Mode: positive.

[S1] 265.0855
165.0692 (98) <C13H9+ (C4H4O3 lost)>
166.0760 (104) <C13H10+•>
176.0621 (38)
177.0691 (564) <C14H9+ (C3H4O3 lost)>
178.0734 (75)
193.0651 (51) <C14H9O+ (C3H4O2 lost)>
194.0716 (800) <C14H10O+•>
195.0760 (133)
205.0637 (606) <C15H9O+ (C2H4O2 lost)>
206.0694 (112)
221.0582 (92) <C15H9O2+ (C2H4O lost)>
222.0660 (849) <C15H10O2+•>
223.0726 (176)
224.0789 (32)
233.0592 (38)
237.0901 (999) <C16H13O2+ (CO lost)>
238.0936 (140)
250.0620 (139) <C16H10O3+•>
251.0695 (76) <C16H11O3+ (CH2 lost)>
265.0854 (244) <precursor>
Ion formula C17H13O3+; adduct and structure open. RT = 191 s

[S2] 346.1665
94.0425 (47)
137.0591 (999) <C8H9O2+>
138.0615 (132)
143.0476 (450) <C10H7O+>
151.0749 (66) <C9H11O2+ (C10H13NO3 lost)>
161.0590 (41) <C10H9O2+ (C9H15NO3 lost)>
175.0759 (334) <C11H11O2+ (C8H13NO3 lost)>
176.0782 (50)
190.0882 (63)
192.1024 (291) <C11H14NO2+ (C8H10O3 lost)>
193.1029 (57)
207.0836 (47)
224.0781 (55)
225.0919 (50) <C15H13O2+ (C4H11NO3 lost)>
239.1070 (76) <C16H15O2+ (C3H9NO3 lost)>
253.0855 (60) <C16H13O3+ (C3H11NO2 lost)>
254.0950 (50)
255.1027 (47)
267.1006 (131) <C17H15O3+ (C2H9NO2 lost)>
284.1025 (54)
285.1083 (66)
286.1193 (128) <C17H18O4+•>
287.1196 (47)
296.1316 (42)
299.1277 (400) <C18H19O4+ (CH5NO lost)>
346.1644 (155) <precursor>
C19H24NO5+; most likely C19H23NO5 as [M+H]+. No structure assigned. Likely class: Isoquinolines and derivatives. RT = 199 s.
Candidates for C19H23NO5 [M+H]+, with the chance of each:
  Reticuline N-oxide, COc1ccc(CC2c3cc(O)c(OC)cc3CC[N+]2(C)[O-])cc1O: 0.17
  COc1cc(CC2c3cc(O)c(OC)cc3CC[N+]2(C)[O-])ccc1O (in silico): 0.03
  none of these: 0.80

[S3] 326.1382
137.0607 (145)
143.0495 (55) <C10H7O+ (C9H13NO3 lost)>
160.0753 (23)
175.0748 (46) <C11H11O2+ (C8H9NO2 lost)>
177.0767 (27)
178.0830 (21)
189.0784 (65)
190.0865 (39) <C11H12NO2+ (C8H8O2 lost)>
192.1005 (216) <C11H14NO2+ (C8H6O2 lost)>
227.1090 (24)
237.0903 (32) <C16H13O2+ (C3H7NO2 lost)>
265.0861 (59) <C17H13O3+ (C2H7NO lost)>
267.1003 (29) <C17H15O3+ (C2H5NO lost)>
282.1113 (222) <C17H16NO3+ (C2H4O lost)>
283.1172 (53)
293.1031 (23)
296.0901 (93) <C17H14NO4+ (C2H6 lost)>
297.1071 (79)
310.1077 (413) <C18H16NO4+ (CH4 lost)>
311.1139 (685) <C18H17NO4+•>
312.1183 (141)
313.1238 (21)
326.1385 (999) <precursor>
Ion formula C19H20NO4+; adduct and structure open. RT = 208 s

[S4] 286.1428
107.0487 (999) <C7H7O+ (C10H13NO2 lost)>
115.0537 (219) <C9H7+ (C8H13NO3 lost)>
116.0593 (52)
117.0707 (56)
121.0648 (115) <C8H9O+ (C9H11NO2 lost)>
132.0524 (86)
137.0596 (178) <C8H9O2+ (C9H11NO lost)>
143.0487 (386) <C10H7O+ (C7H13NO2 lost)>
144.0579 (48)
145.0631 (144) <C10H9O+ (C7H11NO2 lost)>
155.0603 (70)
160.0497 (85)
163.0726 (57)
165.0698 (62) <C13H9+ (C4H11NO3 lost)>
175.0751 (248) <C11H11O2+ (C6H9NO lost)>
178.0859 (84) <C10H12NO2+ (C7H8O lost)>
191.0872 (133)
194.0719 (156) <C14H10O+•>
195.0767 (64)
208.0881 (72)
209.0951 (336) <C15H13O+ (C2H7NO2 lost)>
219.0924 (57)
220.0852 (81)
223.0731 (50)
236.0775 (82)
237.0899 (339) <C16H13O2+ (CH7NO lost)>
238.0939 (84)
239.0745 (82)
240.0724 (69)
251.1047 (81)
254.0880 (63)
269.1173 (701) <C17H17O3+ (NH3 lost)>
270.1210 (131)
286.1437 (74) <precursor>
Tentative: Coclaurine (C17H19NO3, [M+H]+), c1(OC)cc2c(cc1O)C(Cc1ccc(O)cc1)NCC2, or a close isomer. RT = 221 s

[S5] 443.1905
105.0681 (31)
117.0683 (34)
119.0846 (40) <C9H11+>
135.0802 (999) <C9H11O+>
136.0826 (72)
137.0585 (34)
151.0747 (90) <C9H11O2+>
156.0916 (57)
157.1014 (33)
159.0810 (57) <C11H11O+>
159.1165 (85) <C12H15+>
161.0595 (74) <C10H9O2+>
161.0942 (34)
165.0902 (32)
171.1163 (90) <C13H15+>
172.0863 (84)
173.0949 (135) <C12H13O+>
174.1016 (79)
175.1122 (34)
187.1106 (696) <C13H15O+>
188.1143 (112)
189.1261 (81) <C13H17O+>
199.1116 (159) <C14H15O+>
203.1053 (137) <C13H15O2+>
205.1252 (34)
215.1066 (504) <C14H15O2+>
216.1090 (112)
217.1212 (193) <C14H17O2+>
227.1054 (165) <C15H15O2+>
233.1173 (382) <C14H17O3+>
234.1208 (139)
245.1154 (367) <C15H17O3+ (C6H14O7 lost)>
246.1222 (63)
263.1266 (396) <C15H19O4+ (C6H12O6 lost)>
264.1331 (37)
280.1339 (36)
C21H31O10+; most likely C21H30O10 as [M+H]+. No structure assigned. Likely class: Prenol lipids. RT = 222 s.
Candidates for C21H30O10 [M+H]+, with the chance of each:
  CC(C=CC1(O)C(C)=CC(=O)CC1(C)COC1OC(CO)C(O)C(O)C1O)=CC(=O)O: 0.08
  CC(C=CC1(O)C(COC2OC(CO)C(O)C(O)C2O)=CC(=O)CC1(C)C)=CC(=O)O: 0.05
  none of these: 0.87

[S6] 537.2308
217.0481 (75)
366.0911 (53)
374.1736 (201)
375.1798 (859) <C21H27O6+ (C4H11NaO5 lost)>
376.1800 (205)
537.2293 (999) <precursor>
C25H38NaO11+; most likely C25H38O11 as [M+Na]+. No structure assigned. Likely class: Organooxygen compounds. RT = 228 s

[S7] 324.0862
265.0848 (68) <C17H13O3+ (CHNO2 lost)>
266.0426 (36)
280.0598 (218) <C16H10NO4+ (C2H4O lost)>
280.1087 (52)
281.0716 (104)
294.0388 (76)
295.0443 (35)
308.0534 (128) <C17H10NO5+ (CH4 lost)>
309.0625 (999) <C17H11NO5+•>
310.0660 (162)
324.0858 (262) <precursor>
C18H14NO5+; most likely C18H13NO5 as [M+H]+. No structure assigned. RT = 231 s

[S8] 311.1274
191.0899 (51)
211.0743 (56) <C14H11O2+ (C5H8O2 lost)>
219.0790 (51) <C16H11O+ (C3H8O3 lost)>
233.0560 (80)
235.0764 (50)
236.0857 (72)
237.0900 (481) <C16H13O2+ (C3H6O2 lost)>
238.0916 (83)
247.0681 (53)
249.0581 (50)
253.0864 (178) <C16H13O3+ (C3H6O lost)>
264.0747 (59)
265.0848 (999) <C17H13O3+ (C2H6O lost)>
266.0505 (49)
266.0888 (201)
267.0949 (101)
280.1096 (770) <C18H16O3+•>
281.0814 (630) <C17H13O4+ (C2H6 lost)>
282.0837 (157)
296.1056 (374) <C18H16O4+•>
297.1098 (57)
311.1267 (209) <precursor>
Ion formula C19H19O4+; adduct and structure open. RT = 232 s

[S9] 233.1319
91.0538 (330) <C7H7+ (C11H10 lost)>
92.0571 (35)
105.0704 (117) <C8H9+ (C10H8 lost)>
115.0538 (63) <C9H7+ (C9H10 lost)>
117.0687 (202) <C9H9+ (C9H8 lost)>
128.0611 (49)
129.0699 (106) <C10H9+ (C8H8 lost)>
141.0679 (46)
154.0763 (33)
155.0854 (192) <C12H11+ (C6H6 lost)>
156.0889 (41)
165.0677 (33)
178.0765 (295) <C14H10+•>
179.0837 (48) <C14H11+ (C4H6 lost)>
189.0678 (91)
190.0766 (83)
191.0851 (999) <C15H11+ (C3H6 lost)>
192.0906 (193)
203.0844 (172) <C16H11+ (C2H6 lost)>
204.0926 (120) <C16H12+•>
205.0997 (320) <C16H13+ (C2H4 lost)>
206.1067 (54)
217.0978 (52)
218.1082 (97)
Ion formula C18H17+; adduct and structure open. RT = 257 s.
Candidates, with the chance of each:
  C=CC=C1c2ccccc2CCc2ccccc21 as [M+H]+: 0.11
  OCCC=C1c2ccccc2CCc2ccccc21 as [M+H-H2O]+: 0.03
  none of these: 0.86

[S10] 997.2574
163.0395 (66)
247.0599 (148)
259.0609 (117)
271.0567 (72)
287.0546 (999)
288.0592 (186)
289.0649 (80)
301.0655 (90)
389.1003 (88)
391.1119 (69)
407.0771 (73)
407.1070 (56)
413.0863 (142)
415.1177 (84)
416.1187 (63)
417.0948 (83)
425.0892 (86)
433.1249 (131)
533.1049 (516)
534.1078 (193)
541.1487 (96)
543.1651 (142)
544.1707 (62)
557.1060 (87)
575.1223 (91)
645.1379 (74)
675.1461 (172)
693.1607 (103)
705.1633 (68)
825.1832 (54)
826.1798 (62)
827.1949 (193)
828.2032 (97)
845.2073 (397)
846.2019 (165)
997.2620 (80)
Not annotated. RT = 275 s

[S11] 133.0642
77.0394 (36)
79.0545 (99) <C6H7+ (C3H2O lost)>
89.0385 (58) <C7H5+ (C2H4O lost)>
91.0541 (75) <C7H7+ (C2H2O lost)>
103.0541 (468) <C8H7+ (CH2O lost)>
104.0571 (50)
105.0443 (102)
105.0697 (129) <C8H9+ (CO lost)>
115.0537 (999) <C9H7+ (H2O lost)>
116.0571 (106)
133.0652 (40) <precursor>
Ion formula C9H9O+; adduct and structure open. RT = 280 s.
Candidates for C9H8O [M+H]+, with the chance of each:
  2H-1-Benzopyran, C1=Cc2ccccc2OC1: 0.17
  4-prop-2-ynylphenol, C#CCc1ccc(O)cc1: 0.08
  none of these: 0.75

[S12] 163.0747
77.0391 (108) <C6H5+ (C4H6O2 lost)>
79.0546 (488) <C6H7+ (C4H4O2 lost)>
81.0346 (31)
89.0382 (40) <C7H5+ (C3H6O2 lost)>
91.0542 (794) <C7H7+ (C3H4O2 lost)>
92.0601 (121)
94.0408 (44)
95.0492 (121) <C6H7O+ (C4H4O lost)>
102.0459 (176) <C8H6+•>
103.0539 (999) <C8H7+ (C2H4O2 lost)>
104.0580 (114)
105.0443 (257)
105.0698 (728) <C8H9+ (C2H2O2 lost)>
106.0721 (70)
107.0486 (861) <C7H7O+ (C3H4O lost)>
108.0518 (81)
115.0537 (963) <C9H7+ (CH4O2 lost)>
116.0572 (92)
117.0677 (41)
118.0413 (49)
119.0484 (255) <C8H7O+ (C2H4O lost)>
120.0561 (320) <C8H8O+•>
121.0633 (72) <C8H9O+ (C2H2O lost)>
129.0191 (35)
130.0405 (116) <C9H6O+•>
131.0482 (596) <C9H7O+ (CH4O lost)>
132.0538 (82)
133.0634 (109) <C9H9O+ (CH2O lost)>
135.0795 (181) <C9H11O+ (CO lost)>
143.0592 (41)
145.0640 (210) <C10H9O+ (H2O lost)>
147.0433 (468) <C9H7O2+ (CH4 lost)>
148.0472 (57)
163.0756 (36) <precursor>
C10H11O2+; most likely C10H10O2 as [M+H]+. No structure assigned. RT = 307 s.
Candidates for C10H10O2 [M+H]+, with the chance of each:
  2-methoxycinnamaldehyde, COc1ccccc1C=CC=O: 0.13
  none of these: 0.87

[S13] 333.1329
109.0634 (35)
137.0591 (469) <C8H9O2+ (C10H12O4 lost)>
138.0620 (43)
139.0739 (69) <C8H11O2+ (C10H10O4 lost)>
147.0431 (261) <C9H7O2+ (C9H14O4 lost)>
148.0455 (37)
155.0683 (43)
167.0696 (999) <C9H11O3+ (C9H10O3 lost)>
168.0723 (106)
Ion formula C18H21O6+; adduct and structure open. RT = 311 s

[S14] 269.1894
81.0705 (68) <C6H9+ (C13H16O lost)>
91.0540 (356) <C7H7+ (C12H18O lost)>
93.0693 (77) <C7H9+ (C12H16O lost)>
95.0858 (71) <C7H11+ (C12H14O lost)>
105.0699 (345) <C8H9+ (C11H16O lost)>
107.0862 (128) <C8H11+ (C11H14O lost)>
115.0551 (100) <C9H7+ (C10H18O lost)>
117.0684 (273) <C9H9+ (C10H16O lost)>
121.1011 (147) <C9H13+ (C10H12O lost)>
128.0598 (140)
129.0688 (463) <C10H9+ (C9H16O lost)>
131.0832 (191)
133.1024 (82)
141.0693 (120) <C11H9+ (C8H16O lost)>
143.0855 (238) <C11H11+ (C8H14O lost)>
144.0875 (68)
145.1010 (232) <C11H13+ (C8H12O lost)>
147.1177 (87)
154.0770 (70)
155.0845 (211) <C12H11+ (C7H14O lost)>
157.0986 (121)
165.0697 (136)
166.0774 (241) <C13H10+•>
167.0845 (264) <C13H11+ (C6H14O lost)>
168.0921 (88)
169.1023 (134)
171.1143 (78)
179.0848 (71)
180.0880 (71)
181.1004 (999) <C14H13+ (C5H12O lost)>
182.1000 (102)
183.1151 (300) <C14H15+ (C5H10O lost)>
193.1025 (91)
195.1185 (118)
209.1300 (77)
251.1791 (168) <C19H23+ (H2O lost)>
Ion formula C19H25O+; adduct and structure open. RT = 366 s

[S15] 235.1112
91.0540 (999) <C7H7+ (C10H8O lost)>
92.0583 (147)
103.0531 (117) <C8H7+ (C9H8O lost)>
105.0325 (117) <C7H5O+ (C10H10 lost)>
105.0676 (67)
115.0534 (183) <C9H7+ (C8H8O lost)>
128.0623 (404) <C10H8+•>
129.0699 (691) <C10H9+ (C7H6O lost)>
130.0718 (85)
131.0482 (75) <C9H7O+ (C8H8 lost)>
155.0637 (107)
157.0659 (147)
167.0843 (47) <C13H11+ (C4H4O lost)>
178.0776 (137) <C14H10+•>
179.0794 (45)
202.0767 (789) <C16H10+•>
203.0798 (128)
205.1022 (60)
215.0850 (406)
216.0911 (321) <C17H12+•>
217.0981 (209)
220.0880 (75)
235.1114 (54) <precursor>
Ion formula C17H15O+; adduct and structure open. RT = 414 s

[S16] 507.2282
105.0331 (326) <C7H5O+ benzoyl>
106.0354 (30)
117.0688 (128) <C9H9+>
122.0603 (56) <C7H8NO+ from *NC(=O)c1ccccc1>
134.0964 (37) <C9H12N+>
224.1064 (130) <C15H14NO+ from *C(Cc1ccccc1)NC(=O)c1ccccc1>
238.1220 (999) <C16H16NO+ from *CC(Cc1ccccc1)NC(=O)c1ccccc1>
239.1254 (192)
256.1327 (74) <C16H18NO2+>
Putatively Asperphenamate (C32H30N2O4, [M+H]+): O=C(NC(COC(=O)C(Cc1ccccc1)NC(=O)c1ccccc1)Cc1ccccc1)c1ccccc1. RT = 417 s

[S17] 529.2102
105.0338 (42) <C7H5O+ benzoyl>
117.0690 (102) <C9H9+>
124.0848 (68)
142.0632 (31)
204.0432 (52)
208.1091 (72) <C13H15NNa+>
238.1213 (514)
239.0949 (56)
239.1252 (130)
260.1036 (117) <C16H15NNaO+>
292.0934 (999) <C16H15NNaO3+>
293.0971 (200)
393.1396 (97) <C29H17N2+ (C3H13NaO4 lost)>
394.1439 (31)
527.2140 (48)
529.2106 (280) <precursor>
C32H30N2O4, seen as [M+Na]+; assigned to Asperphenamate, O=C(NC(COC(=O)C(Cc1ccccc1)NC(=O)c1ccccc1)Cc1ccccc1)c1ccccc1. Likely class: Carboxylic acids and derivatives. RT = 417 s.
Candidates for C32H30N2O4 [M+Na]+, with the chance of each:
  Asperphenamate, O=C(NC(COC(=O)C(Cc1ccccc1)NC(=O)c1ccccc1)Cc1ccccc1)c1ccccc1: 0.95
  none of these: 0.05

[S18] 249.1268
91.0540 (999) <C7H7+ (C11H10O lost)>
92.0574 (77)
103.0534 (77) <C8H7+ (C10H10O lost)>
105.0333 (88) <C7H5O+ (C11H12 lost)>
107.0485 (31)
115.0542 (282) <C9H7+ (C9H10O lost)>
117.0695 (293) <C9H9+ (C9H8O lost)>
118.0742 (38)
128.0615 (862) <C10H8+•>
129.0688 (362) <C10H9+ (C8H8O lost)>
131.0456 (40)
141.0685 (49) <C11H9+ (C7H8O lost)>
143.0851 (259) <C11H11+ (C7H6O lost)>
145.0634 (44) <C10H9O+ (C8H8 lost)>
152.0611 (51)
153.0693 (214) <C12H9+ (C6H8O lost)>
154.0728 (36)
155.0609 (149)
157.0648 (184) <C11H9O+ (C7H8 lost)>
158.0704 (85)
165.0678 (30)
171.0790 (63) <C12H11O+ (C6H6 lost)>
202.0798 (30)
203.0853 (46) <C16H11+ (C2H6O lost)>
215.0848 (386) <C17H11+ (CH6O lost)>
216.0923 (425) <C17H12+•>
217.0951 (79)
229.1004 (39)
231.1145 (83) <C18H15+ (H2O lost)>
C18H17O+; most likely C18H16O as [M+H]+. No structure assigned. RT = 425 s.
Candidates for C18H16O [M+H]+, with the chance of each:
  1,6-diphenylhexa-3,5-dien-2-one, O=C(C=CC=Cc1ccccc1)Cc1ccccc1: 0.08
  2-benzylidene-5-phenylpent-4-enal, O=CC(=Cc1ccccc1)CC=Cc1ccccc1: 0.08
  6-benzylidene-8,9-dihydro-7H-benzo[7]annulen-5-one, O=C1C(=Cc2ccccc2)CCCc2ccccc21: 0.04
  2-methyl-1,5-diphenylpenta-1,4-dien-3-one, CC(=Cc1ccccc1)C(=O)C=Cc1ccccc1: 0.03
  none of these: 0.77

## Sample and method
Source given for the study: food metagenome
Acquired on: maXis
Run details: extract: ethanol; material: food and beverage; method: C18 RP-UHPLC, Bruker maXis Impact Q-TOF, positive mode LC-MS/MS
Dataset: Global Foodomics dataset 3500
Repository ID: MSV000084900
